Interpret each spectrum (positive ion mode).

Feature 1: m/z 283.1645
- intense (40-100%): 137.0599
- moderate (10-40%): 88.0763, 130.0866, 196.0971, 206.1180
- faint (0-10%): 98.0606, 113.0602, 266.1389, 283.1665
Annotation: Formula C14H22N2O4 ([M+H]+), rings plus double bonds: 5. No structure assigned. Eluted at 4.7 min.
Assigned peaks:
88.0763: C4H10NO+
98.0606: C5H8NO+
113.0602: C6H9O2+
130.0866: C6H12NO2+
137.0599: C8H9O2+
196.0971: C10H14NO3+
206.1180: C12H16NO2+
266.1389: C14H20NO4+
283.1665: C14H23N2O4+ (precursor)

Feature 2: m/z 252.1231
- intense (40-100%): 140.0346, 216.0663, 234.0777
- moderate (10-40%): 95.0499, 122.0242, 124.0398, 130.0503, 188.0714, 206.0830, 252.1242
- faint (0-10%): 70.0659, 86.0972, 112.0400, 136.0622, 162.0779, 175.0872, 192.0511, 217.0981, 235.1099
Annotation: The ion is C13H18NO4+. (p = 1.00). Eluted at 4.7 min.
Assigned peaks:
70.0659: C4H8N+
86.0972: C5H12N+
95.0499: C6H7O+
112.0400: C5H6NO2+
122.0242: C6H4NO2+
124.0398: C6H6NO2+
130.0503: C5H8NO3+
140.0346: C6H6NO3+
188.0714: C11H10NO2+
206.0830: C11H12NO3+
252.1242: C13H18NO4+ (precursor)

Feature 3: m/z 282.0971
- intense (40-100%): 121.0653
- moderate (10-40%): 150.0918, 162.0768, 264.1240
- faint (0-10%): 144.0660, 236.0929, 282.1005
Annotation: The ion is C13H16NO6+. (p = 0.98). Eluted at 4.6 min.
Assigned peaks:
121.0653: C8H9O+
144.0660: C6H10NO3+
150.0918: C9H12NO+
162.0768: C6H12NO4+
236.0929: C12H14NO4+
282.1005: C13H16NO6+ (precursor)

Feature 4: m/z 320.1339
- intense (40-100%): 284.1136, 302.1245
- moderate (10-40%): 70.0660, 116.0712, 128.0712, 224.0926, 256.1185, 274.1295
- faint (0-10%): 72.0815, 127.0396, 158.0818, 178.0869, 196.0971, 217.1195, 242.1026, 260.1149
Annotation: The ion is C13H22NO8+. (p = 1.00). Eluted at 4.7 min.
Assigned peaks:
70.0660: C4H8N+
72.0815: C4H10N+
116.0712: C5H10NO2+
127.0396: C6H7O3+
128.0712: C6H10NO2+
158.0818: C7H12NO3+
178.0869: C10H12NO2+
196.0971: C10H14NO3+
224.0926: C11H14NO4+
242.1026: C11H16NO5+
256.1185: C12H18NO5+
260.1149: C11H18NO6+
274.1295: C12H20NO6+
284.1136: C13H18NO6+
302.1245: C13H20NO7+

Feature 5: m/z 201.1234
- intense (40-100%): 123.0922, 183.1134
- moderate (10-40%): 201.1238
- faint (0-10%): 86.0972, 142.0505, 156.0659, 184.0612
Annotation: The ion is C9H17N2O3+. (p = 1.00). Eluted at 4.7 min.
Assigned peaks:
86.0972: C5H12N+
123.0922: C7H11N2+
142.0505: C6H8NO3+
156.0659: C7H10NO3+
183.1134: C9H15N2O2+
201.1238: C9H17N2O3+ (precursor)

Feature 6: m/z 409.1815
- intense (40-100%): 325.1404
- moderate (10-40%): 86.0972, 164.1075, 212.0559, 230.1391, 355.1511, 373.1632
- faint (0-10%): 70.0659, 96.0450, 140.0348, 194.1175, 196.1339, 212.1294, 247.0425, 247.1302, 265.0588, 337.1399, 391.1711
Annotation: Likely formula C16H28N2O10 ([M+H]+, ion C16H29N2O10+). (p = 0.96). Eluted at 4.6 min.
Assigned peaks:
70.0659: C4H8N+
86.0972: C5H12N+
96.0450: C5H6NO+
140.0348: C6H6NO3+
164.1075: C10H14NO+
194.1175: C11H16NO2+
196.1339: C11H18NO2+
212.0559: C9H10NO5+
212.1294: C11H18NO3+
230.1391: C11H20NO4+
247.0425: C4H11N2O10+
247.1302: C10H19N2O5+
325.1404: C15H21N2O6+
337.1399: C16H21N2O6+
355.1511: C16H23N2O7+
373.1632: C16H25N2O8+
Candidates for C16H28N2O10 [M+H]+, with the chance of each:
N-(1-deoxyfructos-1-yl)-isoleucyl-aspartate, CCC(C)C(NCC1(O)OCC(O)C(O)C1O)C(=O)NC(CC(=O)O)C(=O)O, p=0.24
CC(C)CC(NCC(=O)C(O)C(O)C(O)CO)C(=O)NC(CC(=O)O)C(=O)O (in silico), p=0.04
none of these, p=0.72

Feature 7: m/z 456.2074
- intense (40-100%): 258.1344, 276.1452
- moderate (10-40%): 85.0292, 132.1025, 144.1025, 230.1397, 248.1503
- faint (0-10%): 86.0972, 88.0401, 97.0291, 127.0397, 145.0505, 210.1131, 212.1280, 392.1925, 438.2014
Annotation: The ion is C18H34NO12+. (p = 1.00). Eluted at 4.6 min.
Assigned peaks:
85.0292: C4H5O2+
86.0972: C5H12N+
88.0401: C3H6NO2+
97.0291: C5H5O2+
127.0397: C6H7O3+
132.1025: C6H14NO2+
144.1025: C7H14NO2+
145.0505: C6H9O4+
210.1131: C11H16NO3+
230.1397: C11H20NO4+
248.1503: C11H22NO5+
258.1344: C12H20NO5+
276.1452: C12H22NO6+
392.1925: C17H30NO9+

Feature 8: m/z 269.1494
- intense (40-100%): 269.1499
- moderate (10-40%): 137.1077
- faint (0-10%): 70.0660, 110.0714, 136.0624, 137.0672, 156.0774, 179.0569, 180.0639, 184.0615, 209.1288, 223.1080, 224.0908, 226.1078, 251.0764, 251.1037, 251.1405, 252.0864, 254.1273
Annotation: The ion is C13H21N2O4+. Another ion of the same compound would help confirm this. (p = 0.93). Eluted at 4.7 min.
Assigned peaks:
70.0660: C4H8N+
137.1077: C8H13N2+
184.0615: C8H10NO4+
209.1288: C11H17N2O2+
223.1080: C11H15N2O3+
226.1078: C11H16NO4+
251.1405: C13H19N2O3+
269.1499: C13H21N2O4+ (precursor)

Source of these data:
Source given for the study: cereal vinegar sediment (food)
Mass spectrometer: Q Exactive HF-X
Method: positive mode, HSS T3, Q Exactive HF-X
Material: cereal vinegar sediment
Extract: 80% methanol
Data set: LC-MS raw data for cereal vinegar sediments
Tags: cereal vinegar sediment, LC-MS
